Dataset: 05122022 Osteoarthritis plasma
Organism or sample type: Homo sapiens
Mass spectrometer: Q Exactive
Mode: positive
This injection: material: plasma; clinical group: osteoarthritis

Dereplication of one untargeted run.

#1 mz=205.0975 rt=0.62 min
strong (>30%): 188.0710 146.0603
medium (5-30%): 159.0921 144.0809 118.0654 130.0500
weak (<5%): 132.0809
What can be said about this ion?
[M+H]+ of Tryptophan (C11H12N2O2); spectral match. NC(Cc1c[nH]c2ccccc12)C(=O)O The spectrum does not separate it from O=C(O)CNCc1c[nH]c2ccccc12.
Peaks:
- 188.0710 = C11H10NO2+ (NH3 lost)
- 159.0921 = C10H11N2+ (CH2O2 lost)
- 146.0603 = C9H8NO+ (C2H5NO lost)
- 144.0809 = C10H10N+ (CH3NO2 lost)
- 132.0809 = C9H10N+ (C2H3NO2 lost)
- 118.0654 = C8H8N+ (C3H5NO2 lost)

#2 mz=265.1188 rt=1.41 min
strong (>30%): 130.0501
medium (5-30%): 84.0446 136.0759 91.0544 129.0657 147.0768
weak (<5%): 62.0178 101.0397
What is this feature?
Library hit: Phenylacetylglutamine; C13H16N2O4; [M+H]+; C(CC(N)=O)C(NC(=O)Cc1ccccc1)C(=O)O.
Peaks:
- 147.0768 = C5H11N2O3+ (*NC(CCC(N)=O)C(=O)O)
- 136.0759 = C8H10NO+ (*NC(=O)Cc1ccccc1)
- 130.0501 = C5H8NO3+ (*C(CCC(N)=O)C(=O)O)
- 129.0657 = C5H9N2O2+
- 91.0544 = C7H7+ benzyl/tropylium
- 84.0446 = C4H6NO+

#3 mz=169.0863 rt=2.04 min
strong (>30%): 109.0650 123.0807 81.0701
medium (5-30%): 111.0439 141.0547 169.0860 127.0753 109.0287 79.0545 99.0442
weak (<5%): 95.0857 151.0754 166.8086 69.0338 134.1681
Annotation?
C9H13O3+; most likely C9H12O3 as [M+H]+. No structure assigned.
Chance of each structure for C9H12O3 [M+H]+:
- 3-methyl-2-(3-oxobutyl)-2H-furan-5-one, CC(=O)CCC1OC(=O)C=C1C (0.24)
- CC(=O)CCC1=C(C)COC1=O (in silico) (0.08)
- 3,5-dimethyl-5-(2-oxopropyl)furan-2-one, CC(=O)CC1(C)C=C(C)C(=O)O1 (0.05)
- 2-(3-oxobutyl)cyclopentane-1,3-dione, CC(=O)CCC1C(=O)CCC1=O (0.03)
- not listed (0.60)
Peaks:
- 169.0860 = precursor
- 151.0754 = C9H11O2+ (H2O lost)
- 141.0547 = C7H9O3+ (C2H4 lost)
- 127.0753 = C7H11O2+ (C2H2O lost)
- 123.0807 = C8H11O+ (CH2O2 lost)
- 111.0439 = C6H7O2+ (C3H6O lost)
- 109.0650 = C7H9O+ (C2H4O2 lost)
- 109.0287 = C6H5O2+ (C3H8O lost)
- 99.0442 = C5H7O2+ (C4H6O lost)
- 95.0857 = C7H11+ (C2H2O3 lost)
- 81.0701 = C6H9+ (C3H4O3 lost)
- 79.0545 = C6H7+ (C3H6O3 lost)

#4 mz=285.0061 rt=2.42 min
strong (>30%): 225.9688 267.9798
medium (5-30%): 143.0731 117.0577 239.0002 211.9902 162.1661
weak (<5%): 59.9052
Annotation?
No confident match or formula.

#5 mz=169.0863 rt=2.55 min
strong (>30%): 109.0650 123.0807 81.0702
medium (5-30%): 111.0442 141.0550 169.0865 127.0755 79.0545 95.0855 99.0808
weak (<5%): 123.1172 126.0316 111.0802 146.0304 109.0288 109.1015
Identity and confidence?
C9H13O3+; most likely C9H12O3 as [M+H]+. No structure assigned.
Chance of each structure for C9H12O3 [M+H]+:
- 3-methyl-2-(3-oxobutyl)-2H-furan-5-one, CC(=O)CCC1OC(=O)C=C1C (0.24)
- CC(=O)CCC1=C(C)COC1=O (in silico) (0.08)
- 3,5-dimethyl-5-(2-oxopropyl)furan-2-one, CC(=O)CC1(C)C=C(C)C(=O)O1 (0.05)
- 2-(3-oxobutyl)cyclopentane-1,3-dione, CC(=O)CCC1C(=O)CCC1=O (0.03)
- not listed (0.60)
Peaks:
- 169.0865 = precursor
- 141.0550 = C7H9O3+ (C2H4 lost)
- 127.0755 = C7H11O2+ (C2H2O lost)
- 123.0807 = C8H11O+ (CH2O2 lost)
- 111.0802 = C7H11O+ (C2H2O2 lost)
- 111.0442 = C6H7O2+ (C3H6O lost)
- 109.0650 = C7H9O+ (C2H4O2 lost)
- 99.0808 = C6H11O+ (C3H2O2 lost)
- 95.0855 = C7H11+ (C2H2O3 lost)
- 81.0702 = C6H9+ (C3H4O3 lost)
- 79.0545 = C6H7+ (C3H6O3 lost)

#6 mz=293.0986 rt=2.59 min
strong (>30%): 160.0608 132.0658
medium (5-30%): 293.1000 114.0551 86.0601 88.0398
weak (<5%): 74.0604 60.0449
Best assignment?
EDTA, C10H16N2O8, [M+H]+, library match (level 2). SMILES O=C(O)CN(CCN(CC(=O)O)CC(=O)O)CC(=O)O Stereochemistry is not determined.
Peaks:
- 293.1000 = precursor
- 160.0608 = C6H10NO4+ (*CCN(CC(=O)O)CC(=O)O)
- 132.0658 = C5H10NO3+
- 114.0551 = C5H8NO2+
- 88.0398 = C3H6NO2+
- 86.0601 = C4H8NO+
- 74.0604 = C3H8NO+
- 60.0449 = C2H6NO+

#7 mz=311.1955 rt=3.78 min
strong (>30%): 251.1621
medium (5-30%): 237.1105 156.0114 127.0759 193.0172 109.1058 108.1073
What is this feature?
Unassigned.

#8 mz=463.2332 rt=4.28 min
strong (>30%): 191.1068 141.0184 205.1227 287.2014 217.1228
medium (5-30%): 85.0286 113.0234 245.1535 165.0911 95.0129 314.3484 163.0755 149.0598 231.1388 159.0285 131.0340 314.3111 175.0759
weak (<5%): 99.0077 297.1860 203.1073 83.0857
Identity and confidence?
Composition C25H35O8+; not identified further.
Peaks:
- 297.1860 = C20H25O2+
- 287.2014 = C19H27O2+
- 245.1535 = C16H21O2+
- 231.1388 = C15H19O2+
- 217.1228 = C14H17O2+
- 205.1227 = C13H17O2+
- 203.1073 = C13H15O2+
- 191.1068 = C12H15O2+
- 175.0759 = C11H11O2+
- 165.0911 = C10H13O2+
- 163.0755 = C10H11O2+
- 159.0285 = C6H7O5+
- 149.0598 = C9H9O2+
- 141.0184 = C6H5O4+
- 131.0340 = C5H7O4+
- 113.0234 = C5H5O3+
- 99.0077 = C4H3O3+
- 95.0129 = C5H3O2+
- 85.0286 = C4H5O2+
- 83.0857 = C6H11+

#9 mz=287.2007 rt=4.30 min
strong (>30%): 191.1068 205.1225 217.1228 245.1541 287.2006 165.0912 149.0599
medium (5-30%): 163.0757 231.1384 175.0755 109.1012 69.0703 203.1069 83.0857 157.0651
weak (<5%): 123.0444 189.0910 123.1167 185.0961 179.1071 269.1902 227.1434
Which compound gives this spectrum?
Composition C19H27O2+; not identified further. Class: Prenol lipids.
Peaks:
- 287.2006 = precursor
- 245.1541 = C16H21O2+ (C3H6 lost)
- 231.1384 = C15H19O2+ (C4H8 lost)
- 217.1228 = C14H17O2+ (C5H10 lost)
- 205.1225 = C13H17O2+ (C6H10 lost)
- 203.1069 = C13H15O2+ (C6H12 lost)
- 191.1068 = C12H15O2+ (C7H12 lost)
- 189.0910 = C12H13O2+ (C7H14 lost)
- 175.0755 = C11H11O2+
- 165.0912 = C10H13O2+
- 163.0757 = C10H11O2+
- 157.0651 = C11H9O+
- 149.0599 = C9H9O2+
- 123.1167 = C9H15+
- 123.0444 = C7H7O2+
- 109.1012 = C8H13+
- 83.0857 = C6H11+
- 69.0703 = C5H9+

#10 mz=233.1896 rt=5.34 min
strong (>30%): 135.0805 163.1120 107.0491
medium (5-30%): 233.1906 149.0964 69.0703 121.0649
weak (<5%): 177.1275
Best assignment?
Composition C16H25O+; not identified further.
Peaks:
- 233.1906 = precursor
- 177.1275 = C12H17O+ (C4H8 lost)
- 163.1120 = C11H15O+ (C5H10 lost)
- 149.0964 = C10H13O+ (C6H12 lost)
- 135.0805 = C9H11O+ (C7H14 lost)
- 121.0649 = C8H9O+
- 107.0491 = C7H7O+
- 69.0703 = C5H9+

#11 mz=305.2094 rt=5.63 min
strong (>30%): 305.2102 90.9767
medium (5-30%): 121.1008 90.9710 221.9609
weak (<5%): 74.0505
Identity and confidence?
Unknown.

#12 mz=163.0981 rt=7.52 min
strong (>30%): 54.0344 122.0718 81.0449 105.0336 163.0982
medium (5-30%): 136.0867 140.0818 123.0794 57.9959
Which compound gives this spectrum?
Composition C8H11N4+; not identified further.
Peaks:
- 163.0982 = precursor
- 136.0867 = C7H10N3+ (HCN lost)
- 122.0718 = C6H8N3+ (C2H3N lost)
- 81.0449 = C4H5N2+ (C4H6N2 lost)
- 54.0344 = C3H4N+

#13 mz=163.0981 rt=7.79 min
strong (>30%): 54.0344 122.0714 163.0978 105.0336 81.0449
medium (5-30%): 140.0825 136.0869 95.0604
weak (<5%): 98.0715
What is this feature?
Composition C8H11N4+; not identified further.
Peaks:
- 163.0978 = precursor
- 136.0869 = C7H10N3+ (HCN lost)
- 122.0714 = C6H8N3+ (C2H3N lost)
- 98.0715 = C4H8N3+ (C4H3N lost)
- 95.0604 = C5H7N2+ (C3H4N2 lost)
- 81.0449 = C4H5N2+ (C4H6N2 lost)
- 54.0344 = C3H4N+

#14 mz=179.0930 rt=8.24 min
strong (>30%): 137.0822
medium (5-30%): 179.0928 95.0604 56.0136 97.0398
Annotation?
Composition C8H11N4O+; not identified further.
Peaks:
- 179.0928 = precursor
- 137.0822 = C6H9N4+ (C2H2O lost)
- 97.0398 = C4H5N2O+ (C4H6N2 lost)
- 95.0604 = C5H7N2+ (C3H4N2O lost)
- 56.0136 = C2H2NO+

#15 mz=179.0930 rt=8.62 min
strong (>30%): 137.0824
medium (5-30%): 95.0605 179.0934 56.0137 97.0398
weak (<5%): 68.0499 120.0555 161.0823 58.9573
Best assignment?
Composition C8H11N4O+; not identified further.
Peaks:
- 179.0934 = precursor
- 161.0823 = C8H9N4+ (H2O lost)
- 137.0824 = C6H9N4+ (C2H2O lost)
- 120.0555 = C6H6N3+ (C2H5NO lost)
- 97.0398 = C4H5N2O+ (C4H6N2 lost)
- 95.0605 = C5H7N2+ (C3H4N2O lost)
- 68.0499 = C4H6N+
- 56.0137 = C2H2NO+

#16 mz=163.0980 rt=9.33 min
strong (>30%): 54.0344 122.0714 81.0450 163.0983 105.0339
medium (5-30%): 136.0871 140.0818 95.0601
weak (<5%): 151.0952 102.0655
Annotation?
Composition C8H11N4+; not identified further.
Peaks:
- 163.0983 = precursor
- 136.0871 = C7H10N3+ (HCN lost)
- 122.0714 = C6H8N3+ (C2H3N lost)
- 95.0601 = C5H7N2+ (C3H4N2 lost)
- 81.0450 = C4H5N2+ (C4H6N2 lost)
- 54.0344 = C3H4N+

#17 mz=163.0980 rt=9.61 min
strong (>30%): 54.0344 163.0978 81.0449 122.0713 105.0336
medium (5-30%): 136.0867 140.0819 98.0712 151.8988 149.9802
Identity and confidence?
Composition C8H11N4+; not identified further.
Peaks:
- 163.0978 = precursor
- 136.0867 = C7H10N3+ (HCN lost)
- 122.0713 = C6H8N3+ (C2H3N lost)
- 98.0712 = C4H8N3+ (C4H3N lost)
- 81.0449 = C4H5N2+ (C4H6N2 lost)
- 54.0344 = C3H4N+

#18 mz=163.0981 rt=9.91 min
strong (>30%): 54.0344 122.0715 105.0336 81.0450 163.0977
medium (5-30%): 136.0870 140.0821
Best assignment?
Composition C8H11N4+; not identified further.
Peaks:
- 163.0977 = precursor
- 136.0870 = C7H10N3+ (HCN lost)
- 122.0715 = C6H8N3+ (C2H3N lost)
- 81.0450 = C4H5N2+ (C4H6N2 lost)
- 54.0344 = C3H4N+

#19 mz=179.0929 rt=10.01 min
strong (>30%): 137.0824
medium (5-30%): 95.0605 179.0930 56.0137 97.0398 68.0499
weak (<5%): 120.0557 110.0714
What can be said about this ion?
Composition C8H11N4O+; not identified further.
Peaks:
- 179.0930 = precursor
- 137.0824 = C6H9N4+ (C2H2O lost)
- 120.0557 = C6H6N3+ (C2H5NO lost)
- 97.0398 = C4H5N2O+ (C4H6N2 lost)
- 95.0605 = C5H7N2+ (C3H4N2O lost)
- 68.0499 = C4H6N+
- 56.0137 = C2H2NO+

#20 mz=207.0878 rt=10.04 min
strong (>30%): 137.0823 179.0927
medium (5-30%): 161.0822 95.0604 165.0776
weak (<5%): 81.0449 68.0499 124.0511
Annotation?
Composition C9H11N4O2+; not identified further.
Peaks:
- 179.0927 = C8H11N4O+ (CO lost)
- 165.0776 = C7H9N4O+ (C2H2O lost)
- 161.0822 = C8H9N4+ (CH2O2 lost)
- 137.0823 = C6H9N4+ (C3H2O2 lost)
- 95.0604 = C5H7N2+
- 81.0449 = C4H5N2+

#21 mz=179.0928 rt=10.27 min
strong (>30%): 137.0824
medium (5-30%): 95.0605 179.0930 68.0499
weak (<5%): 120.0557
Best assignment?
Composition C8H11N4O+; not identified further.
Peaks:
- 179.0930 = precursor
- 137.0824 = C6H9N4+ (C2H2O lost)
- 120.0557 = C6H6N3+ (C2H5NO lost)
- 95.0605 = C5H7N2+ (C3H4N2O lost)
- 68.0499 = C4H6N+

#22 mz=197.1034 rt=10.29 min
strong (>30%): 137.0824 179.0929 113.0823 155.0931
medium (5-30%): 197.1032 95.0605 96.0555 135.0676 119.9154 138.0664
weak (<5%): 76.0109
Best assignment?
C8H13N4O2+; most likely C8H12N4O2 as [M+H]+. No structure assigned.
Peaks:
- 197.1032 = precursor
- 179.0929 = C8H11N4O+ (H2O lost)
- 155.0931 = C6H11N4O+ (C2H2O lost)
- 138.0664 = C6H8N3O+ (C2H5NO lost)
- 137.0824 = C6H9N4+ (C2H4O2 lost)
- 135.0676 = C6H7N4+ (C2H6O2 lost)
- 113.0823 = C4H9N4+ (C4H4O2 lost)
- 96.0555 = C4H6N3+
- 95.0605 = C5H7N2+

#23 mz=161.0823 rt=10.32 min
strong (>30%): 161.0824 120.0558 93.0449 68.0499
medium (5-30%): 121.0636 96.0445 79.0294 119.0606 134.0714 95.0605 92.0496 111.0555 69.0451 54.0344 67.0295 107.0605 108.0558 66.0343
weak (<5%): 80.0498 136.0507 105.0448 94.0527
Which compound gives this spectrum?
Composition C8H9N4+; not identified further.
Peaks:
- 161.0824 = precursor
- 134.0714 = C7H8N3+ (HCN lost)
- 121.0636 = C6H7N3+•
- 120.0558 = C6H6N3+ (C2H3N lost)
- 119.0606 = C7H7N2+ (CH2N2 lost)
- 108.0558 = C5H6N3+ (C3H3N lost)
- 107.0605 = C6H7N2+ (C2H2N2 lost)
- 105.0448 = C6H5N2+ (C2H4N2 lost)
- 95.0605 = C5H7N2+ (C3H2N2 lost)
- 93.0449 = C5H5N2+ (C3H4N2 lost)
- 92.0496 = C6H6N+ (C2H3N3 lost)
- 80.0498 = C5H6N+ (C3H3N3 lost)
- 79.0294 = C4H3N2+ (C4H6N2 lost)
- 69.0451 = C3H5N2+ (C5H4N2 lost)
- 68.0499 = C4H6N+ (C4H3N3 lost)
- 67.0295 = C3H3N2+ (C5H6N2 lost)
- 66.0343 = C4H4N+ (C4H5N3 lost)
- 54.0344 = C3H4N+

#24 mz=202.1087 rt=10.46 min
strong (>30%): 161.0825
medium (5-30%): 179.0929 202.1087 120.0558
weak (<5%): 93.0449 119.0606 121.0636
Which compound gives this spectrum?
Composition C10H12N5+; not identified further.
Peaks:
- 202.1087 = precursor
- 161.0825 = C8H9N4+ (C2H3N lost)
- 120.0558 = C6H6N3+ (C4H6N2 lost)
- 93.0449 = C5H5N2+

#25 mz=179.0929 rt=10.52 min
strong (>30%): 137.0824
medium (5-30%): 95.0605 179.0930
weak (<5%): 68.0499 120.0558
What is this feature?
Composition C8H11N4O+; not identified further.
Peaks:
- 179.0930 = precursor
- 137.0824 = C6H9N4+ (C2H2O lost)
- 120.0558 = C6H6N3+ (C2H5NO lost)
- 95.0605 = C5H7N2+ (C3H4N2O lost)
- 68.0499 = C4H6N+
